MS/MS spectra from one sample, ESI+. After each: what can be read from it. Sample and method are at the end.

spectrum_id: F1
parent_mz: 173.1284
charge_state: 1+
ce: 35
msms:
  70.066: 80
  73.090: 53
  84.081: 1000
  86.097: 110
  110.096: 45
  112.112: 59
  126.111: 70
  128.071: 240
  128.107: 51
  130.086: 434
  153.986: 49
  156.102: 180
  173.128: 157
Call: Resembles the [M+H]+ spectrum of N-Methyllysine (CNCCCCC(N)C(=O)O, m/z 161.1285); the precursor differs by +C. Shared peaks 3, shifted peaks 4. Ion C8H17N2O2+, neutral C8H16N2O2. The link is tentative. Eluted at 956 s.
Peaks:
- m/z 70.066 C4H8N+
- m/z 84.081 C5H10N+ (loss of C3H7NO2)
- m/z 110.096 C7H12N+ (loss of CH5NO2)
- m/z 112.112 C7H14N+ (loss of CH3NO2)
- m/z 128.107 C7H14NO+ (loss of CH3NO)
- m/z 130.086 C6H12NO2+ (loss of C2H5N)
- m/z 156.102 C8H14NO2+ (loss of NH3)
- m/z 173.128 precursor

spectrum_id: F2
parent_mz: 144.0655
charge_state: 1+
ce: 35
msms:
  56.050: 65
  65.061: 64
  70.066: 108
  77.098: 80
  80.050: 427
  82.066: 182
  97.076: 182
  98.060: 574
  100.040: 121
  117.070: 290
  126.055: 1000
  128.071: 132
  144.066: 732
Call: Likely formula C6H9NO3 ([M+H]+, ion C6H10NO3+). Eluted at 957 s.
Peaks:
- m/z 56.050 C3H6N+ (loss of C3H4O3)
- m/z 70.066 C4H8N+ (loss of C2H2O3)
- m/z 80.050 C5H6N+ (loss of CH2O2 + H2O)
- m/z 82.066 C5H8N+ (loss of CH2O3)
- m/z 98.060 C5H8NO+ (loss of CH2O2)
- m/z 100.040 C4H6NO2+ (loss of C2H4O)
- m/z 126.055 C6H8NO2+ (loss of H2O)
- m/z 144.066 precursor

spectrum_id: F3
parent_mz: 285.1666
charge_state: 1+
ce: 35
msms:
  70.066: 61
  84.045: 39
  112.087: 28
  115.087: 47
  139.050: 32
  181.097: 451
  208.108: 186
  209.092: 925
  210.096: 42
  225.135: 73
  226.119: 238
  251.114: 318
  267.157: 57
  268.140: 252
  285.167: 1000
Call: Likely formula C11H20N6O3 ([M+H]+, ion C11H21N6O3+). Eluted at 974 s.
Peaks:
- m/z 70.066 C4H8N+
- m/z 84.045 C4H6NO+
- m/z 115.087 C5H11N2O+
- m/z 181.097 C9H13N2O2+
- m/z 208.108 C10H14N3O2+ (loss of CH7N3O)
- m/z 225.135 C10H17N4O2+ (loss of CH4N2O)
- m/z 226.119 C10H16N3O3+ (loss of CH5N3)
- m/z 267.157 C11H19N6O2+ (loss of H2O)
- m/z 268.140 C11H18N5O3+ (loss of NH3)
- m/z 285.167 precursor

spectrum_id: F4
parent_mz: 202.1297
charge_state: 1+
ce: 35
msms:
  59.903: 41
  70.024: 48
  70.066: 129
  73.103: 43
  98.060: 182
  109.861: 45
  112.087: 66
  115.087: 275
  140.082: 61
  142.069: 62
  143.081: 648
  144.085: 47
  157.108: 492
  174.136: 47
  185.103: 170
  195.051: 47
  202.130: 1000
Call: Likely formula C7H15N5O2 ([M+H]+, ion C7H16N5O2+). Likely class: Carboxylic acids and derivatives. Eluted at 1047 s.
Peaks:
- m/z 70.066 C4H8N+
- m/z 98.060 C5H8NO+
- m/z 112.087 C5H10N3+ (loss of C2H6N2O2)
- m/z 115.087 C5H11N2O+ (loss of C2H5N3O)
- m/z 140.082 C6H10N3O+ (loss of CH6N2O)
- m/z 143.081 C6H11N2O2+ (loss of CH5N3)
- m/z 157.108 C6H13N4O+ (loss of CH3NO)
- m/z 174.136 C6H16N5O+ (loss of CO)
- m/z 185.103 C7H13N4O2+ (loss of NH3)
- m/z 202.130 precursor
Candidates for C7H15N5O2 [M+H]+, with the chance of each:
- NC(N)=NCCCC(N)C(=O)NC=O (in silico) (8%)
- 5-(diaminomethylideneamino)-2-formamidopentanamide, NC(=O)C(CCCN=C(N)N)NC=O (in silico) (7%)
- 2-(diaminomethylideneamino)-5-formamidopentanamide, NC(=O)C(CCCNC=O)N=C(N)N (3%)
- not listed (82%)

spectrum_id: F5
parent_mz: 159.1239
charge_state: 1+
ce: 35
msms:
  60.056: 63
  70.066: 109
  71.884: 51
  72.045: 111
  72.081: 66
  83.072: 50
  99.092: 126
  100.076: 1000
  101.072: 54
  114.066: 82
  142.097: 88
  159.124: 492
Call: Likely formula C6H14N4O ([M+H]+, ion C6H15N4O+). Eluted at 1054 s.
Peaks:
- m/z 70.066 C4H8N+ (loss of C2H7N3O)
- m/z 72.045 C3H6NO+ (loss of C3H9N3)
- m/z 72.081 C4H10N+ (loss of C2H5N3O)
- m/z 99.092 C5H11N2+ (loss of CH4N2O)
- m/z 100.076 C5H10NO+ (loss of CH5N3)
- m/z 114.066 C4H8N3O+ (loss of C2H7N)
- m/z 142.097 C6H12N3O+ (loss of NH3)
- m/z 159.124 precursor
Candidates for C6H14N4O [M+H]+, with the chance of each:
- N-[4-(diaminomethylideneamino)butyl]formamide, N=C(N)NCCCCNC=O (in silico) (16%)
- N=COCCCCNC(=N)N (in silico) (3%)
- not listed (81%)

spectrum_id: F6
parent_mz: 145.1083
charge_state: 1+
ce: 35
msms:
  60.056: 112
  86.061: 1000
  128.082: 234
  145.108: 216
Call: Likely formula C5H12N4O ([M+H]+, ion C5H13N4O+). Eluted at 1119 s.
Peaks:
- m/z 86.061 C4H8NO+ (loss of CH5N3)
- m/z 128.082 C5H10N3O+ (loss of NH3)
- m/z 145.108 precursor
Candidates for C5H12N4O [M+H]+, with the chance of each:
- 4-guanidinobutanamide, NC(=O)CCCN=C(N)N (46%)
- not listed (54%)

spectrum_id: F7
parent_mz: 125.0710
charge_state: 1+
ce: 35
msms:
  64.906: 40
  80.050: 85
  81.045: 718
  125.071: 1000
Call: Likely formula C6H8N2O ([M+H]+, ion C6H9N2O+). Eluted at 965 s.
Peaks:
- m/z 80.050 C5H6N+ (loss of CH3NO)
- m/z 81.045 C4H5N2+ (loss of C2H4O)
- m/z 125.071 precursor
Candidates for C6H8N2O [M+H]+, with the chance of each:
- Cn1cnc(CC=O)c1 (26%)
- CC(O)c1cnccn1 (4%)
- not listed (70%)

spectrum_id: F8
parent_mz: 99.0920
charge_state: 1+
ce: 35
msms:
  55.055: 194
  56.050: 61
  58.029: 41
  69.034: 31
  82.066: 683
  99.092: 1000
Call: Composition C5H11N2+; not identified further. Likely class: Organonitrogen compounds. Eluted at 957 s.
Peaks:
- m/z 55.055 C4H7+ (loss of CH4N2)
- m/z 56.050 C3H6N+ (loss of C2H5N)
- m/z 82.066 C5H8N+ (loss of NH3)
- m/z 99.092 precursor
Candidates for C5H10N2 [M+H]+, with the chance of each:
- 5-aminopentanenitrile, N#CCCCCN (44%)
- not listed (56%)

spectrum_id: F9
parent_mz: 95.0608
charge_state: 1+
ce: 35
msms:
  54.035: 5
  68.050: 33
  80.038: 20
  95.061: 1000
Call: Likely formula C5H6N2 ([M+H]+, ion C5H7N2+). Eluted at 992 s.
Peaks:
- m/z 54.035 C3H4N+ (loss of C2H3N)
- m/z 68.050 C4H6N+ (loss of HCN)
- m/z 80.038 C4H4N2+•
- m/z 95.061 precursor
Candidates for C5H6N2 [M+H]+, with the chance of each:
- 2-methylpyrazine, Cc1cnccn1 (16%)
- not listed (84%)

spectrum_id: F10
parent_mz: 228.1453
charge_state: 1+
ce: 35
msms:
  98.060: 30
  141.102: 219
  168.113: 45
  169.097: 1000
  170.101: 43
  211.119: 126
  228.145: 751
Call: Likely formula C9H17N5O2 ([M+H]+, ion C9H18N5O2+). Likely class: Carboxylic acids and derivatives. Eluted at 968 s.
Peaks:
- m/z 141.102 C7H13N2O+ (loss of C2H5N3O)
- m/z 168.113 C8H14N3O+ (loss of CH4N2O)
- m/z 169.097 C8H13N2O2+ (loss of CH5N3)
- m/z 211.119 C9H15N4O2+ (loss of NH3)
- m/z 228.145 precursor
Candidates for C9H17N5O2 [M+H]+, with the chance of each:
- CC1NC(=O)C(CCCNC(=N)N)NC1=O (in silico) (15%)
- CCN1C(=O)NC(=O)C1CCCN=C(N)N (3%)
- not listed (82%)

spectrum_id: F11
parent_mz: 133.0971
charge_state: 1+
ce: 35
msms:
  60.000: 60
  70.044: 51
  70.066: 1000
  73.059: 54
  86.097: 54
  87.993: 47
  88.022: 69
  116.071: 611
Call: Likely formula C5H12N2O2 ([M+H]+, ion C5H13N2O2+). Likely class: Carboxylic acids and derivatives. Eluted at 1150 s.
Peaks:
- m/z 70.066 C4H8N+ (loss of CH5NO2)
- m/z 116.071 C5H10NO2+ (loss of NH3)
Candidates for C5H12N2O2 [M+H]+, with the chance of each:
- Ornithine, NCCCC(N)C(=O)O (21%)
- not listed (79%)

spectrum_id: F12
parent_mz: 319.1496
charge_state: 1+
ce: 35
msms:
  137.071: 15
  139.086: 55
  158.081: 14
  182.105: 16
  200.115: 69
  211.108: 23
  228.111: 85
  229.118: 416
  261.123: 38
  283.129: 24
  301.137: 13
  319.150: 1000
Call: Level 4: C13H22N2O7 | [M+H]+. Eluted at 966 s.
Peaks:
- m/z 139.086 C7H11N2O+
- m/z 211.108 C10H15N2O3+
- m/z 228.111 C10H16N2O4+•
- m/z 229.118 C10H17N2O4+ (loss of C3H6O3)
- m/z 283.129 C13H19N2O5+ (loss of 2 H2O)
- m/z 319.150 precursor

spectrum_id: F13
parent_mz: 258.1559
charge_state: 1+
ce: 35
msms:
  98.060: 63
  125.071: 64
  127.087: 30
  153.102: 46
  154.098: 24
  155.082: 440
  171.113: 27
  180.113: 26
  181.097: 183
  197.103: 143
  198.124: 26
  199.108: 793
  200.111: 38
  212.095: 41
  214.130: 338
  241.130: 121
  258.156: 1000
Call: Likely formula C10H19N5O3 ([M+H]+, ion C10H20N5O3+). Eluted at 991 s.
Peaks:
- m/z 98.060 C5H8NO+
- m/z 125.071 C6H9N2O+
- m/z 153.102 C8H13N2O+
- m/z 155.082 C7H11N2O2+
- m/z 181.097 C9H13N2O2+ (loss of CH7N3O)
- m/z 197.103 C8H13N4O2+ (loss of C2H7NO)
- m/z 199.108 C9H15N2O3+ (loss of CH5N3)
- m/z 214.130 C8H16N5O2+ (loss of C2H4O)
- m/z 241.130 C10H17N4O3+ (loss of NH3)
- m/z 258.156 precursor
Candidates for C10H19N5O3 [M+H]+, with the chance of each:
- CC(O)C1NC(=O)C(CCCNC(=N)N)NC1=O (in silico) (13%)
- not listed (87%)

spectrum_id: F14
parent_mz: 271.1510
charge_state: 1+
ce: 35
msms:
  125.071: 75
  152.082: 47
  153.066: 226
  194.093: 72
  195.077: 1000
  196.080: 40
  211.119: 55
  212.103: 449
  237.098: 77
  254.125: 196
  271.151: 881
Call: Likely formula C10H18N6O3 ([M+H]+, ion C10H19N6O3+). Likely class: Carboxylic acids and derivatives. Eluted at 1038 s.
Peaks:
- m/z 125.071 C6H9N2O+
- m/z 152.082 C7H10N3O+
- m/z 153.066 C7H9N2O2+
- m/z 194.093 C9H12N3O2+ (loss of CH7N3O)
- m/z 211.119 C9H15N4O2+ (loss of CH4N2O)
- m/z 212.103 C9H14N3O3+ (loss of CH5N3)
- m/z 254.125 C10H16N5O3+ (loss of NH3)
- m/z 271.151 precursor
Candidates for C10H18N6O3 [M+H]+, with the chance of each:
- N=C(N)NCCCC1NC(=O)C(CC(N)=O)NC1=O (in silico) (13%)
- not listed (87%)

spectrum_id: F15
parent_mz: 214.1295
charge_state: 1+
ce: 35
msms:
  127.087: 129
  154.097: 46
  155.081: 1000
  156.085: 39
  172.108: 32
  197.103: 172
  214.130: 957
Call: Likely formula C8H15N5O2 ([M+H]+, ion C8H16N5O2+). Likely class: Carboxylic acids and derivatives. Eluted at 1034 s.
Peaks:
- m/z 127.087 C6H11N2O+ (loss of C2H5N3O)
- m/z 154.097 C7H12N3O+ (loss of CH4N2O)
- m/z 155.081 C7H11N2O2+ (loss of CH5N3)
- m/z 197.103 C8H13N4O2+ (loss of NH3)
- m/z 214.130 precursor
Candidates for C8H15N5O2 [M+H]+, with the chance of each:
- 2-[3-[(2S)-3,6-dioxopiperazin-2-yl]propyl]guanidine, NC(N)=NCCCC1NC(=O)CNC1=O (43%)
- CC1(C)C(=O)NC(=O)N1CCN=C(N)N (3%)
- CN1C(=O)CNC(=O)C1CCN=C(N)N (in silico) (3%)
- not listed (51%)

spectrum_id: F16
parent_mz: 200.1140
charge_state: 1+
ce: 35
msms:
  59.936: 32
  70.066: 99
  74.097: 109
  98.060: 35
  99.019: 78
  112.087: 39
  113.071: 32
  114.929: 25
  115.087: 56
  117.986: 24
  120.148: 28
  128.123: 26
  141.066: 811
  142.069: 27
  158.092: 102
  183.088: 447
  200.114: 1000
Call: Likely formula C7H13N5O2 ([M+H]+, ion C7H14N5O2+). Eluted at 1025 s.
Peaks:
- m/z 70.066 C4H8N+
- m/z 74.097 C4H12N+
- m/z 98.060 C5H8NO+
- m/z 99.019 C3H3N2O2+
- m/z 112.087 C5H10N3+ (loss of C2H4N2O2)
- m/z 115.087 C5H11N2O+ (loss of C2H3N3O)
- m/z 141.066 C6H9N2O2+ (loss of CH5N3)
- m/z 158.092 C6H12N3O2+ (loss of CH2N2)
- m/z 183.088 C7H11N4O2+ (loss of NH3)
- m/z 200.114 precursor
Candidates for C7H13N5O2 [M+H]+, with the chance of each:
- 2-[3-(2,5-dioxoimidazolidin-4-yl)propyl]guanidine, NC(N)=NCCCC1NC(=O)NC1=O (34%)
- 2-[(1S)-1-(2,5-dioxoimidazolidin-4-yl)propyl]guanidine, CCC(N=C(N)N)C1NC(=O)NC1=O (8%)
- not listed (58%)

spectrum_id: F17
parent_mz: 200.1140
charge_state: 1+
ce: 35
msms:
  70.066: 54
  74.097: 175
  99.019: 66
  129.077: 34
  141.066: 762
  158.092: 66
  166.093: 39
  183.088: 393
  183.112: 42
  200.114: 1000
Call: Likely formula C7H13N5O2 ([M+H]+, ion C7H14N5O2+). Eluted at 1046 s.
Peaks:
- m/z 70.066 C4H8N+
- m/z 74.097 C4H12N+
- m/z 99.019 C3H3N2O2+
- m/z 129.077 C4H9N4O+ (loss of C3H5NO)
- m/z 141.066 C6H9N2O2+ (loss of CH5N3)
- m/z 158.092 C6H12N3O2+ (loss of CH2N2)
- m/z 183.088 C7H11N4O2+ (loss of NH3)
- m/z 200.114 precursor
Candidates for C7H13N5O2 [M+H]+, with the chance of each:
- 2-[3-(2,5-dioxoimidazolidin-4-yl)propyl]guanidine, NC(N)=NCCCC1NC(=O)NC1=O (34%)
- 2-[(1S)-1-(2,5-dioxoimidazolidin-4-yl)propyl]guanidine, CCC(N=C(N)N)C1NC(=O)NC1=O (8%)
- not listed (58%)

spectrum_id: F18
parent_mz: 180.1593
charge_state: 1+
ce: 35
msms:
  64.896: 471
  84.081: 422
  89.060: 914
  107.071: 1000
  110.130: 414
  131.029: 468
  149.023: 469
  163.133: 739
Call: Composition C8H22NO3+; not identified further. Eluted at 972 s.
Peaks:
- m/z 84.081 C5H10N+ (loss of C3H12O3)
- m/z 89.060 C4H9O2+ (loss of C4H13NO)
- m/z 107.071 C4H11O3+ (loss of C4H11N)
- m/z 163.133 C8H19O3+ (loss of NH3)

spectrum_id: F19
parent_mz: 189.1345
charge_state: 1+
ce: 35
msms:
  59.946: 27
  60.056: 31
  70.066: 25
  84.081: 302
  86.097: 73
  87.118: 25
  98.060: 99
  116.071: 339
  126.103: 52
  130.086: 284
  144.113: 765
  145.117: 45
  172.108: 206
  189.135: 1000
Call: Likely formula C7H16N4O2 ([M+H]+, ion C7H17N4O2+). Likely class: Carboxylic acids and derivatives. Eluted at 1021 s.
Peaks:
- m/z 84.081 C5H10N+
- m/z 86.097 C5H12N+
- m/z 98.060 C5H8NO+ (loss of C2H9N3O)
- m/z 116.071 C5H10NO2+ (loss of C2H7N3)
- m/z 126.103 C6H12N3+ (loss of CH5NO2)
- m/z 130.086 C6H12NO2+ (loss of CH5N3)
- m/z 144.113 C6H14N3O+ (loss of CH3NO)
- m/z 172.108 C7H14N3O2+ (loss of NH3)
- m/z 189.135 precursor
Candidates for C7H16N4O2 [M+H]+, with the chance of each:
- Homoarginine, N=C(N)NCCCCC(N)C(=O)O (19%)
- 3-methyl arginine, CC(CCN=C(N)N)C(N)C(=O)O (5%)
- 5-(diaminomethylideneamino)-2-(methylamino)pentanoic acid, CNC(CCCN=C(N)N)C(=O)O (4%)
- not listed (72%)

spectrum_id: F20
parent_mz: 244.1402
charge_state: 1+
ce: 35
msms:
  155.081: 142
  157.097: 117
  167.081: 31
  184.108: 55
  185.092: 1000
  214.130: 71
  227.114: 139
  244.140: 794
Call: Likely formula C9H17N5O3 ([M+H]+, ion C9H18N5O3+). Likely class: Carboxylic acids and derivatives. Eluted at 1044 s.
Peaks:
- m/z 155.081 C7H11N2O2+ (loss of C2H7N3O)
- m/z 157.097 C7H13N2O2+ (loss of C2H5N3O)
- m/z 184.108 C8H14N3O2+ (loss of CH4N2O)
- m/z 185.092 C8H13N2O3+ (loss of CH5N3)
- m/z 214.130 C8H16N5O2+ (loss of CH2O)
- m/z 227.114 C9H15N4O3+ (loss of NH3)
- m/z 244.140 precursor
Candidates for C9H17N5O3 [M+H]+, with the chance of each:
- N=C(N)NCCCC1NC(=O)C(CO)NC1=O (in silico) (11%)
- not listed (89%)

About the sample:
Source: Bacteroides thetaiotaomicron
Mass spectrometer: Thermo Q-Exactive HF
Method: HILIC-HRMS
Treatment: 13C-labelled inulin tracer
Time: 24 h
Material: microbial cells
Strain: ATCC 29148
Project: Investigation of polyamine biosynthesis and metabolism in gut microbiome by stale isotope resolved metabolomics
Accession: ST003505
